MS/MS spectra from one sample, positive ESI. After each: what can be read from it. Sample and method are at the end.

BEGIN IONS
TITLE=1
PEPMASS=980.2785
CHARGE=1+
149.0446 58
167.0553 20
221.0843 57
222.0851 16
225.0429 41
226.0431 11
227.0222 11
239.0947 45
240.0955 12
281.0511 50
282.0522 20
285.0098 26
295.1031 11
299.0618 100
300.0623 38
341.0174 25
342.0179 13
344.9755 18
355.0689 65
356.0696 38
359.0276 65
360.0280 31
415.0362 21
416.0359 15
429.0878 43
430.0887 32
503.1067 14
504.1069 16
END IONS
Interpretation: No confident match or formula. It comes off at 743 s.

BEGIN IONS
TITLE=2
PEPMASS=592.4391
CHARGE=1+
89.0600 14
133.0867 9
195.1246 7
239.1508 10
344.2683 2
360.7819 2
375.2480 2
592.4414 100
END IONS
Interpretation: Ion formula C29H63NNaO9+; adduct and structure open. This ion alone may not settle the call. (p = 0.95). It comes off at 682 s.
Peaks: 89.0600 C4H9O2+; 133.0867 C6H13O3+; 195.1246 C11H17NO2+•; 239.1508 C13H21NO3+•; 592.4414 C29H63NNaO9+ precursor

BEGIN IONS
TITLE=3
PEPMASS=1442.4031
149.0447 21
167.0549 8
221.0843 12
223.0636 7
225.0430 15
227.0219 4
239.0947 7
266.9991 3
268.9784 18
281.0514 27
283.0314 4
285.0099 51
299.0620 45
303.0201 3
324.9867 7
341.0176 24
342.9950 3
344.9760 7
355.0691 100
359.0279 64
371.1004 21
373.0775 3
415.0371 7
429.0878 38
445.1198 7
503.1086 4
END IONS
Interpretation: Unknown. It comes off at 705 s.

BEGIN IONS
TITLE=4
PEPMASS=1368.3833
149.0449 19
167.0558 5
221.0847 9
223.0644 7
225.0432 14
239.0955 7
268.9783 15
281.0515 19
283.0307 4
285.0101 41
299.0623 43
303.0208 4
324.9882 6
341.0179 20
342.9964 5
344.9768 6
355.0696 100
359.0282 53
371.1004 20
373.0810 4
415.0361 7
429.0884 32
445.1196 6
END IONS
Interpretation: Unassigned. It comes off at 752 s.

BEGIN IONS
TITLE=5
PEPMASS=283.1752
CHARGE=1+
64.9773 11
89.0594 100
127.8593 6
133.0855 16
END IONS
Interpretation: Ion formula C12H27O7+; adduct and structure open. Likely class: Organooxygen compounds. Possibly formed in the source. (p = 1.00). It comes off at 756 s.
Peaks: 89.0594 C4H9O2+; 133.0855 C6H13O3+

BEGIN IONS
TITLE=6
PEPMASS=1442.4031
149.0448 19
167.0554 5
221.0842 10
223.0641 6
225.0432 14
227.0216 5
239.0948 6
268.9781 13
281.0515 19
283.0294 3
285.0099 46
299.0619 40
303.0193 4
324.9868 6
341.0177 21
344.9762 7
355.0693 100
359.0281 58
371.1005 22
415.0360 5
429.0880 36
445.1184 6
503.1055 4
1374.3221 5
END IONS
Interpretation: Not annotated. It comes off at 686 s.

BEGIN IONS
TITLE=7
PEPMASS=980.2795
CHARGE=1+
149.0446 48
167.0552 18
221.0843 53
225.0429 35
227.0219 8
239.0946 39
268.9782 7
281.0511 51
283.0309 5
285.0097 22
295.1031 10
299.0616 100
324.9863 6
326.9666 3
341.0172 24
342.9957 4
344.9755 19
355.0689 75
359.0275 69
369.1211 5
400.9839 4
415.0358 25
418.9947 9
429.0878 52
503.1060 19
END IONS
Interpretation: No annotation. It comes off at 695 s.

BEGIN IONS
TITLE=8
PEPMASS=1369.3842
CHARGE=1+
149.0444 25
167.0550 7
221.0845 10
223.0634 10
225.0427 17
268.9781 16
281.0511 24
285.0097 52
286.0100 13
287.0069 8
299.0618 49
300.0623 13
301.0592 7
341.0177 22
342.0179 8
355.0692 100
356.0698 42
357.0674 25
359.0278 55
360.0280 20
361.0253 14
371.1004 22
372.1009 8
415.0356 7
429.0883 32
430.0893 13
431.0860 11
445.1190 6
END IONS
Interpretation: Unassigned. It comes off at 699 s.

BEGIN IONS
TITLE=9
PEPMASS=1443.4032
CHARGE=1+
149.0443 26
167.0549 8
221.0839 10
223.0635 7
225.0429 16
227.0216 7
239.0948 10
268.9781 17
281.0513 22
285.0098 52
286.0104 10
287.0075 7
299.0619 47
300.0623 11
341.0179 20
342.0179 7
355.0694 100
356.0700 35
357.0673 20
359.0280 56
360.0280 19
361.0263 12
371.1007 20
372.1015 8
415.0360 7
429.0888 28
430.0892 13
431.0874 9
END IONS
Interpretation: No annotation. It comes off at 725 s.

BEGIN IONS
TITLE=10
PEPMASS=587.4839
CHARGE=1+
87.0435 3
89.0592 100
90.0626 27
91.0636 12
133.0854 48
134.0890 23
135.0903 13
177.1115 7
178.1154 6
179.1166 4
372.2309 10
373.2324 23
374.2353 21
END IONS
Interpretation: Ion formula C29H67N2O9+; adduct and structure open. This ion alone may not settle the call. (p = 0.90). It comes off at 681 s.
Peaks: 89.0592 C4H9O2+; 133.0854 C6H13O3+; 177.1115 C8H17O4+

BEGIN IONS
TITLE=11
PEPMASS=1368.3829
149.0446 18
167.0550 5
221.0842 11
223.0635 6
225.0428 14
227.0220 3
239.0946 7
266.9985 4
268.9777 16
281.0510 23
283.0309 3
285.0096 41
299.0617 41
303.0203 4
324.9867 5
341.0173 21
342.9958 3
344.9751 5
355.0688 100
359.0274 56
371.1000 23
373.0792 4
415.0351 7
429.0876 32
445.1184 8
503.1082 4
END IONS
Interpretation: No confident match or formula. It comes off at 688 s.

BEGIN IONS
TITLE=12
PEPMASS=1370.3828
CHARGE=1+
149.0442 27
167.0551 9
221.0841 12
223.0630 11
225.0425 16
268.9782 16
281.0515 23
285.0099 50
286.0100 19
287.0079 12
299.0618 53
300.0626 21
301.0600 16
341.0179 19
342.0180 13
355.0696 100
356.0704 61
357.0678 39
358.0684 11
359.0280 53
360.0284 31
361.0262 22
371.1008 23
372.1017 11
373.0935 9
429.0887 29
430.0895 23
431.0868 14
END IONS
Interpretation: No annotation. It comes off at 725 s.

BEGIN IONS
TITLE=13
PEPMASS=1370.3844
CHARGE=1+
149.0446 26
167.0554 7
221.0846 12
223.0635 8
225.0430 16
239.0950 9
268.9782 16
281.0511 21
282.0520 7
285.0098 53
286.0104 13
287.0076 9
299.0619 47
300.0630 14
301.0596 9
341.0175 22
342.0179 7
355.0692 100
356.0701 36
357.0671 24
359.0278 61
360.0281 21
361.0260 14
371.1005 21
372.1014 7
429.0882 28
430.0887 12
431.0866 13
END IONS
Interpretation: Unassigned. It comes off at 720 s.

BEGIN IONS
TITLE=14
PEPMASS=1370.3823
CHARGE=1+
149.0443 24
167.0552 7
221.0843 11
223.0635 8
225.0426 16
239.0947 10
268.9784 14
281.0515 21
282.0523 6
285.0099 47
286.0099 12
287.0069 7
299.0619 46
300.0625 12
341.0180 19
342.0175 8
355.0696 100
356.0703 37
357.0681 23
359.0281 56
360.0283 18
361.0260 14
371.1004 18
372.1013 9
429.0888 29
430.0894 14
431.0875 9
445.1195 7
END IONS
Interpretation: Unassigned. It comes off at 751 s.

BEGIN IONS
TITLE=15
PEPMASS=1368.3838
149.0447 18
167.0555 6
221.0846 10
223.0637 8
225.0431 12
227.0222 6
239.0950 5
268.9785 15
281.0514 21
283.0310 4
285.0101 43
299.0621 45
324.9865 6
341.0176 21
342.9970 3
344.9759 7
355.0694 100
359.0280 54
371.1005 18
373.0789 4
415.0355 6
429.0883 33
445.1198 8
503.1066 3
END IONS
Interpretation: No annotation. It comes off at 722 s.

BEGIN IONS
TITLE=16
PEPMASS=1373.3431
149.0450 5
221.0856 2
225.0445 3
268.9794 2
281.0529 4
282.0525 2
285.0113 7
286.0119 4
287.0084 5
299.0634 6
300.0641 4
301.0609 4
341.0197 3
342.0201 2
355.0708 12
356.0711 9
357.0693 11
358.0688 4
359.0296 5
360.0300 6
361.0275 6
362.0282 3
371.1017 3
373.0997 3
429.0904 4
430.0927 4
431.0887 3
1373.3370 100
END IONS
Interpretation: Unassigned. It comes off at 737 s.

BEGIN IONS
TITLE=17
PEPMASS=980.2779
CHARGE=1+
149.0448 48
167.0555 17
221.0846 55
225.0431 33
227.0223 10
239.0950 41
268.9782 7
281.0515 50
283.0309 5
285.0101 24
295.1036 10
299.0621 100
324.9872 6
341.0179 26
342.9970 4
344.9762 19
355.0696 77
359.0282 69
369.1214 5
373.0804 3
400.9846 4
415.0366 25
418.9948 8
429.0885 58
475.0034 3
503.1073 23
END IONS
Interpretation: Not annotated. It comes off at 722 s.

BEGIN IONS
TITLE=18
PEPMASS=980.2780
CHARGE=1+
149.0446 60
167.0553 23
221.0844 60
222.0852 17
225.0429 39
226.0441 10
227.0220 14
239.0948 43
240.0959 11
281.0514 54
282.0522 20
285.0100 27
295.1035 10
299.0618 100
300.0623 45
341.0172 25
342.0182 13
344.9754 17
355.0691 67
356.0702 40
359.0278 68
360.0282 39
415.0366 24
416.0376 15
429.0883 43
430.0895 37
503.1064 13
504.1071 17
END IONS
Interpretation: Unassigned. It comes off at 689 s.

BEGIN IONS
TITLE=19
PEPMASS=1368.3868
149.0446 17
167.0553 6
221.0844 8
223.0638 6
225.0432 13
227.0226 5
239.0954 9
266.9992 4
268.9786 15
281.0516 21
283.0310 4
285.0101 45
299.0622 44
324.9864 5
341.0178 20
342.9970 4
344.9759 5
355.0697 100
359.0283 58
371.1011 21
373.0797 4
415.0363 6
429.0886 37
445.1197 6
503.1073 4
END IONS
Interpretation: No confident match or formula. It comes off at 730 s.

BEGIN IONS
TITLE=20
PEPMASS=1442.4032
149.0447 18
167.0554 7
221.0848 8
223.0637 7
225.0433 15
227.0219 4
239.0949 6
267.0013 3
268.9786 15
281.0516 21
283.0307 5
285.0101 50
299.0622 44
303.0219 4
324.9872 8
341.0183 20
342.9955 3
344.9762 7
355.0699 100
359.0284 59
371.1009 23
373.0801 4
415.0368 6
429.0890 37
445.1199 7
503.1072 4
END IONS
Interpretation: Not annotated. It comes off at 752 s.

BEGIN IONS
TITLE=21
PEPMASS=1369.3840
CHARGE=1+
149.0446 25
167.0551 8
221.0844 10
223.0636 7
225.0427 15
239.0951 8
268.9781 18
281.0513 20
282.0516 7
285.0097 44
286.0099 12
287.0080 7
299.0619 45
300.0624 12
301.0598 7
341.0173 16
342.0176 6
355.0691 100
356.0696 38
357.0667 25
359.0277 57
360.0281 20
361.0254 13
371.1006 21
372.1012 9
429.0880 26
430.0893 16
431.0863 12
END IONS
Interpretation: Unassigned. It comes off at 678 s.

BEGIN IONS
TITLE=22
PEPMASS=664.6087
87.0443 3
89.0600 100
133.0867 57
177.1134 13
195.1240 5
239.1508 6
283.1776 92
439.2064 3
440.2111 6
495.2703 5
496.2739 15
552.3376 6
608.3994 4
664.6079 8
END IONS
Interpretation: Unknown. It comes off at 714 s.

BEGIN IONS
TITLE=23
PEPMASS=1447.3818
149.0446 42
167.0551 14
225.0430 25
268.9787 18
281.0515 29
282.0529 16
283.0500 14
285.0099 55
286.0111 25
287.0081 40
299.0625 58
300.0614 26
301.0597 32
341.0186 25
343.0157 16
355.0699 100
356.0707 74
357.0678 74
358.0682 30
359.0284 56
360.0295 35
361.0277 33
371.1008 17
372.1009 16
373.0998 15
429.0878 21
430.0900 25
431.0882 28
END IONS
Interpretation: Not annotated. It comes off at 738 s.

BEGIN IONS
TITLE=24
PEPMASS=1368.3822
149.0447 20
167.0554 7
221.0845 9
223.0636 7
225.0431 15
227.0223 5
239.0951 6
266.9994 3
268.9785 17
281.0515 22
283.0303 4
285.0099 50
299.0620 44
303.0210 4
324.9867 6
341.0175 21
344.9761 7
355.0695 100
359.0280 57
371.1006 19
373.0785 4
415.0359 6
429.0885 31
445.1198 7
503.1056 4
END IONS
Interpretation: No confident match or formula. It comes off at 694 s.

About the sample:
Species: Amycolatopsis japonicum
Mass spectrometer: Orbitrap ID-X
Preparation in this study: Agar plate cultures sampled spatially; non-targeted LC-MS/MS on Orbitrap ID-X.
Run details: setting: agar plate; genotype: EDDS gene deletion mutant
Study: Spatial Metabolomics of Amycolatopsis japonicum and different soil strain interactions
